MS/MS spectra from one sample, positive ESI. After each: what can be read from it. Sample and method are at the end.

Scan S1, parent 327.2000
mz 73.029 intens 194 <C3H5O2+>
mz 87.044 intens 93 <C4H7O2+>
mz 89.060 intens 999 <C4H9O2+>
mz 90.063 intens 25
mz 98.984 intens 31
mz 133.086 intens 550 <C6H13O3+ (loss of C8H18O5)>
mz 134.089 intens 28
mz 177.112 intens 138 <C8H17O4+ (loss of C6H14O4)>
mz 239.150 intens 21
mz 247.999 intens 23
mz 282.883 intens 21
mz 283.175 intens 219 <C12H27O7+ (loss of C2H4O)>
mz 311.169 intens 28
mz 327.200 intens 75 <C14H31O8+ (precursor)>
Identity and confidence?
[M+H]+ of C14H30O8: heptaethylene glycol, OCCOCCOCCOCCOCCOCCOCCO, or an isomer much like it. Likely class: Organooxygen compounds. RT 8.4 min.
Chance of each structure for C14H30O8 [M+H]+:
0.50 heptaethylene glycol, OCCOCCOCCOCCOCCOCCOCCO
0.50 something else

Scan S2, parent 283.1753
mz 73.029 intens 215
mz 87.044 intens 116 <C4H7O2+ (loss of C8H20O5)>
mz 89.060 intens 999 <C4H9O2+ (loss of C8H18O5)>
mz 133.086 intens 485 <C6H13O3+ (loss of C6H14O4)>
mz 163.076 intens 25
mz 177.112 intens 76 <C8H17O4+ (loss of C4H10O3)>
mz 208.884 intens 25
mz 231.900 intens 108
mz 236.878 intens 62
mz 239.149 intens 357 <C10H23O6+ (loss of C2H4O)>
mz 241.884 intens 59
mz 259.894 intens 68
mz 267.143 intens 26
mz 283.174 intens 55 <C12H27O7+ (precursor)>
What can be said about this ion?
Formula C12H26O7, ion [M+H]+. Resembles Hexaethylene glycol (OCCOCCOCCOCCOCCOCCO) but not peak for peak; possibly an isomer. Compound class: Organooxygen compounds. RT 8.0 min.

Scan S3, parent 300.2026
mz 71.086 intens 30
mz 81.070 intens 64 <C6H9+>
mz 87.044 intens 59 <C4H7O2+>
mz 89.060 intens 999 <C4H9O2+ from *CCOCCO>
mz 95.086 intens 41 <C7H11+>
mz 105.070 intens 29
mz 133.086 intens 646 <C6H13O3+ from *CCOCCOCCO>
mz 149.132 intens 31
mz 177.112 intens 161
mz 206.989 intens 29
mz 253.881 intens 59
mz 276.897 intens 34
mz 283.175 intens 484 <C12H27O7+ (loss of NH3)>
mz 284.178 intens 54
Annotation?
Hexaethylene glycol, OCCOCCOCCOCCOCCOCCO; C12H26O7, [M+NH4]+. No standard was run. Likely class: Organooxygen compounds. RT 8.3 min.
Chance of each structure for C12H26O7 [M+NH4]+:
0.92 Hexaethylene glycol, OCCOCCOCCOCCOCCOCCO
0.08 something else

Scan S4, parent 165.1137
mz 59.061 intens 50 <C2H7N2+ (loss of C6H6N2)>
mz 66.034 intens 29
mz 83.061 intens 238 <C4H7N2+ (loss of C4H6N2)>
mz 107.060 intens 426 <C6H7N2+ (loss of C2H6N2)>
mz 108.064 intens 25
mz 123.092 intens 27
mz 124.087 intens 999 <C6H10N3+ (loss of C2H3N)>
mz 125.071 intens 87
mz 125.082 intens 206 <C5H9N4+ (loss of C3H4)>
mz 142.967 intens 26
mz 148.087 intens 674 <C8H10N3+ (loss of NH3)>
mz 149.082 intens 34
mz 149.091 intens 50
mz 165.114 intens 513 <C8H13N4+ (precursor)>
Identity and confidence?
Composition C8H13N4+; not identified further. RT 7.7 min.

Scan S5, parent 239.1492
mz 59.050 intens 313 <C3H7O+ (loss of C7H16O5)>
mz 73.029 intens 202 <C3H5O2+ (loss of C7H18O4)>
mz 87.044 intens 54 <C4H7O2+ (loss of C6H16O4)>
mz 89.060 intens 999 <C4H9O2+ (loss of C6H14O4)>
mz 105.034 intens 702 <C7H5O+ (loss of C3H18O5)>
mz 106.037 intens 64
mz 133.086 intens 442 <C6H13O3+ (loss of C4H10O3)>
mz 149.060 intens 94
mz 151.097 intens 47 <C6H15O4+ (loss of C4H8O2)>
mz 163.076 intens 614
mz 164.079 intens 83
mz 177.113 intens 41 <C8H17O4+ (loss of C2H6O2)>
mz 195.123 intens 316 <C8H19O5+ (loss of C2H4O)>
mz 239.149 intens 58 <C10H23O6+ (precursor)>
Best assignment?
Composition C10H23O6+; not identified further. Likely class: Organooxygen compounds. May be an in-source fragment. RT 8.4 min.

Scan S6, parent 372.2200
mz 73.029 intens 325 <C3H5O2+>
mz 89.060 intens 999 <C4H9O2+>
mz 91.058 intens 80
mz 97.122 intens 32
mz 126.956 intens 32
mz 133.086 intens 536 <C6H13O3+>
mz 134.090 intens 33
mz 177.112 intens 125 <C8H17O4+ (loss of C7H17NO5)>
mz 251.778 intens 36
mz 282.181 intens 33
mz 286.806 intens 31
mz 318.747 intens 33
mz 327.201 intens 163 <C14H31O8+ (loss of CH3NO)>
mz 346.945 intens 34
Best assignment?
Ion C15H34NO9+, likely [M+NH4]+ of C15H30O9; structure open. Likely class: Carboxylic acids and derivatives. RT 8.0 min.
Chance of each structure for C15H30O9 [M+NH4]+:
0.22 O=COCCOCCOCCOCCOCCOCCOCCO (in silico)
0.05 O=C(O)CCOCCOCCOCCOCCOCCOCCO
0.73 something else

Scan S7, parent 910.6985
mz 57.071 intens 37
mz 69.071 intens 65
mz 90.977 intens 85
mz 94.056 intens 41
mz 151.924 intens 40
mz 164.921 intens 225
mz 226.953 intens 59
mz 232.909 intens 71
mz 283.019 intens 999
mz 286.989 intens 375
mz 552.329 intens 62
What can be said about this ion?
Unknown. RT 7.7 min.

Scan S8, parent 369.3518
mz 57.071 intens 161 <C4H9+>
mz 81.070 intens 455 <C6H9+>
mz 83.086 intens 301 <C6H11+>
mz 95.086 intens 528 <C7H11+>
mz 107.086 intens 192 <C8H11+>
mz 109.101 intens 498 <C8H13+>
mz 121.101 intens 253 <C9H13+>
mz 133.101 intens 254 <C10H13+>
mz 135.117 intens 557 <C10H15+>
mz 147.117 intens 854 <C11H15+>
mz 149.133 intens 294 <C11H17+>
mz 161.132 intens 665 <C12H17+>
mz 175.149 intens 295 <C13H19+ (loss of C14H26)>
mz 369.353 intens 999 <C27H45+ (precursor)>
Which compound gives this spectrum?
Composition C27H45+; not identified further. Likely class: Steroids and steroid derivatives. RT 8.3 min.

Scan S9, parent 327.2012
mz 73.029 intens 205 <C3H5O2+>
mz 87.044 intens 143 <C4H7O2+>
mz 89.060 intens 999 <C4H9O2+>
mz 133.086 intens 544 <C6H13O3+ (loss of C8H18O5)>
mz 177.112 intens 119 <C8H17O4+ (loss of C6H14O4)>
mz 226.893 intens 43
mz 230.870 intens 36
mz 236.878 intens 35
mz 262.878 intens 137
mz 264.873 intens 104
mz 280.887 intens 44
mz 282.884 intens 47
mz 283.175 intens 311 <C12H27O7+ (loss of C2H4O)>
mz 303.920 intens 44
What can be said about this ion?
[M+H]+ of C14H30O8: heptaethylene glycol, OCCOCCOCCOCCOCCOCCOCCO, or an isomer much like it. Likely class: Organooxygen compounds. RT 8.0 min.
Chance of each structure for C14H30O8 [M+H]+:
0.48 heptaethylene glycol, OCCOCCOCCOCCOCCOCCOCCO
0.52 something else

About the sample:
Species: Homo sapiens
Mass spectrometer: Q Exactive
Study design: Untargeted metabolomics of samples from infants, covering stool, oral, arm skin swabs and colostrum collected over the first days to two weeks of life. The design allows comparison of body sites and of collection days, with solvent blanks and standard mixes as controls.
Sample metadata: method: C18 reverse phase, positive ESI, Q Exactive; extract: ethanol-water (9:1); material: feces; time: day 6
Tags: SEED, untargeted metabolomics, fecal
